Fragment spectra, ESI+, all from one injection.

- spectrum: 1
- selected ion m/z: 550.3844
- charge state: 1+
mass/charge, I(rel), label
104.106, 0.147, C5H14NO+
124.999, 0.068, C2H6O4P+
155.009, 0.066, C3H8O5P+
173.018, 0.051, 
184.072, 1.000, C5H15NO4P+
185.075, 0.117, 
367.320, 0.117, C23H43O3+ (C5H14NO4P lost)
368.321, 0.048, 
533.376, 0.061, 
550.385, 0.213, precursor
Interpretation: Level 3: LPC 20:1 | C28H56NO7P | [M+H]+. Retention time: 575 s.

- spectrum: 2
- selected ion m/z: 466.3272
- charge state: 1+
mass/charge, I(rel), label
155.009, 0.133, C3H8O5P+
294.314, 1.000, C20H40N+ (C3H9O6P lost)
295.316, 0.248, 
312.325, 0.277, C20H42NO+ (C3H7O5P lost)
313.327, 0.102, 
392.291, 0.114, C20H43NO4P+ (C3H6O2 lost)
448.312, 0.086, 
463.300, 0.111, 
464.308, 0.100, 
466.327, 0.168, precursor
Interpretation: Ion formula C23H49NO6P+; adduct and structure open. Class: Glycerophospholipids. Retention time: 573 s.

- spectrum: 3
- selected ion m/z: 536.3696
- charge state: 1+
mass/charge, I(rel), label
203.021, 0.126, 
206.970, 0.169, 
364.359, 0.247, C24H46NO+ (C3H9O6P lost)
369.299, 0.150, C22H41O4+ (C5H14NO3P lost)
395.350, 1.000, C25H47O3+ (C2H8NO4P lost)
396.358, 0.256, 
429.129, 0.155, 
451.104, 0.137, 
457.349, 0.169, 
479.250, 0.187, 
Interpretation: Lipid: LPE 22:1 (C27H54NO7P, [M+H]+). Retention time: 614 s.

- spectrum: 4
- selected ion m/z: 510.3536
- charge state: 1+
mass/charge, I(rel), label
169.027, 0.220, 
223.096, 0.115, C12H15O4+
242.960, 0.132, 
244.953, 0.150, 
339.288, 0.134, C21H39O3+ (C4H14NO4P lost)
341.299, 0.164, 
369.335, 1.000, C23H45O3+ (C2H8NO4P lost)
370.337, 0.320, 
439.747, 0.126, 
482.436, 0.116, 
Interpretation: LPE 20:0, C25H52NO7P, [M+H]+; lysophosphatidylethanolamine by its class-specific fragments. Branching and the place of the chain on the backbone are not determined. Retention time: 605 s.

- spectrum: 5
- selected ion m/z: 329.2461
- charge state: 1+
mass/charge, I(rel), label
105.068, 1.000, C8H9+
119.083, 0.863, 
131.085, 0.807, C10H11+ (C12H22O2 lost)
133.099, 0.836, C10H13+ (C12H20O2 lost)
145.099, 0.716, C11H13+ (C11H20O2 lost)
147.118, 0.731, C11H15+ (C11H18O2 lost)
159.117, 0.569, C12H15+ (C10H18O2 lost)
161.131, 0.632, C12H17+ (C10H16O2 lost)
173.131, 0.784, C13H17+ (C9H16O2 lost)
329.245, 0.964, precursor
Interpretation: Ion formula C22H33O2+; adduct and structure open. Class: Fatty Acyls. Retention time: 648 s.

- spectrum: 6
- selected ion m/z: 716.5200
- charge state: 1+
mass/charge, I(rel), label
109.102, 0.091, C8H13+
123.117, 0.089, C9H15+
184.072, 0.418, C5H15NO4P+
239.235, 0.142, C16H31O+
264.264, 0.080, 
306.277, 0.195, C20H36NO+
575.500, 1.000, C37H67O4+ (C2H8NO4P lost)
575.582, 0.085, 
576.506, 0.653, C33H71NO4P+ (C6H4O4 lost)
577.510, 0.154, 
Interpretation: Ion formula C39H75NO8P+; adduct and structure open. Class: Glycerophospholipids. Retention time: 791 s.

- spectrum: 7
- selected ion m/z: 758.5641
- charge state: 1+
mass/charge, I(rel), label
184.073, 1.000, C5H15NO4P+
184.122, 0.045, 
185.075, 0.152, 
221.088, 0.046, 
295.997, 0.047, 
306.213, 0.046, 
321.238, 0.057, C20H33O3+
354.133, 0.047, 
462.207, 0.045, 
758.567, 0.110, precursor
Interpretation: phosphatidylcholine; PC 34:2; C42H80NO8P; [M+H]+. Retention time: 596 s.

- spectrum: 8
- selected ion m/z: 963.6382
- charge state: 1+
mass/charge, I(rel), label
216.063, 0.041, C5H15NO6P+
310.310, 0.051, C20H40NO+
341.304, 0.769, 
342.308, 0.180, 
421.269, 0.060, 
464.313, 0.227, 
465.315, 0.057, 
482.322, 1.000, 
483.325, 0.238, 
484.329, 0.032, 
Interpretation: Ion formula C46H97N2O14P2+; adduct and structure open. Class: Glycerophospholipids. Retention time: 560 s.

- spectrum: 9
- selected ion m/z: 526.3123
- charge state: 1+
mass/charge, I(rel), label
98.984, 0.061, H4O4P+
104.106, 0.048, C5H14NO+
155.010, 0.104, C3H8O5P+
173.020, 0.082, C3H10O6P+
184.073, 1.000, C5H15NO4P+
185.076, 0.075, 
341.303, 0.724, C21H41O3+ (C3H8NO6P lost)
342.307, 0.180, 
354.299, 0.074, C21H40NO3+ (C3H9O6P lost)
524.373, 0.050, 
Interpretation: Lipid LPS 18:0 (C24H48NO9P, [M+H]+); chains and positions are not fixed. Retention time: 562 s.

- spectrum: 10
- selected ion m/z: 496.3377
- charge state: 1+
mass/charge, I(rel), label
104.106, 0.185, C5H14NO+
125.000, 0.063, C2H6O4P+
184.073, 1.000, C5H15NO4P+
185.076, 0.108, 
258.108, 0.038, 
313.274, 0.052, C19H37O3+ (C5H14NO4P lost)
353.303, 0.032, 
475.216, 0.035, 
478.326, 0.054, C24H49NO6P+ (H2O lost)
496.338, 0.181, precursor
Interpretation: LPC 16:0, C24H50NO7P, [M+H]+; lysophosphatidylcholine by its class-specific fragments. Retention time: 546 s.

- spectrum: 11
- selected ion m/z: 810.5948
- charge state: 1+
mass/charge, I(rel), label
124.998, 0.083, C2H6O4P+
144.812, 0.058, 
184.072, 1.000, C5H15NO4P+
185.076, 0.100, 
186.072, 0.052, 
198.064, 0.053, 
233.169, 0.053, 
613.639, 0.068, 
624.530, 0.055, 
810.592, 0.102, precursor
Interpretation: Fragments are those of a phosphatidylcholine. Mass fits PC 38:4, C46H84NO8P, as [M+H]+. Retention time: 716 s.

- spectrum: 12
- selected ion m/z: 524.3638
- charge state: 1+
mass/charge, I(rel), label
104.105, 0.150, C5H14NO+
124.998, 0.050, 
184.071, 1.000, 
185.073, 0.055, 
258.105, 0.024, 
341.299, 0.140, 
342.303, 0.026, 
354.294, 0.022, 
506.352, 0.040, 
524.364, 0.137, precursor
Interpretation: Ion formula C26H55NO7P+; adduct and structure open. Class: Glycerophospholipids. Retention time: 563 s.

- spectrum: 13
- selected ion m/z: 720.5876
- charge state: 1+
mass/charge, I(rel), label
184.073, 1.000, C5H15NO4P+
184.107, 0.115, 
282.276, 0.051, C18H36NO+
359.261, 0.053, 
576.509, 0.234, C33H71NO4P+ (C7H12O3 lost)
577.510, 0.105, 
578.529, 0.061, C33H73NO4P+ (C7H10O3 lost)
579.521, 0.074, 
581.475, 0.050, 
720.584, 0.112, precursor
Interpretation: Lipid: PC O-32:0 (C40H82NO7P, [M+H]+). Retention time: 789 s.

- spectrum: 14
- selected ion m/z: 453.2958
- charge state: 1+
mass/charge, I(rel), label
95.084, 0.032, 
112.999, 0.581, CH6O4P+
169.026, 1.000, C4H10O5P+
187.036, 0.053, C4H12O6P+
267.269, 0.047, C18H35O+ (C4H11O6P lost)
285.274, 0.054, 
339.290, 0.110, C21H39O3+ (CH7O4P lost)
340.290, 0.035, 
341.304, 0.999, C21H41O3+ (CH5O4P lost)
342.306, 0.173, 
Interpretation: C22H46O7P+; most likely C22H45O7P as [M+H]+. No structure assigned. Retention time: 636 s.
Possible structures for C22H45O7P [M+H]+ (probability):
CCCCCCCCCCCCCCCCCC(=O)OCC(O)COP(=O)(O)OC 53%
CCCCCCCCCCCCCCCCCC(=O)OC(CO)COP(=O)(O)OC (in silico) 3%
none of these 44%

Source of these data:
Sample origin: Homo sapiens
Mass spectrometer: maXis
Preparation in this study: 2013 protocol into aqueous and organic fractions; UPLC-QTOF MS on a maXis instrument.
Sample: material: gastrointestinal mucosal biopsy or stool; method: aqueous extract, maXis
Project: Human dataset
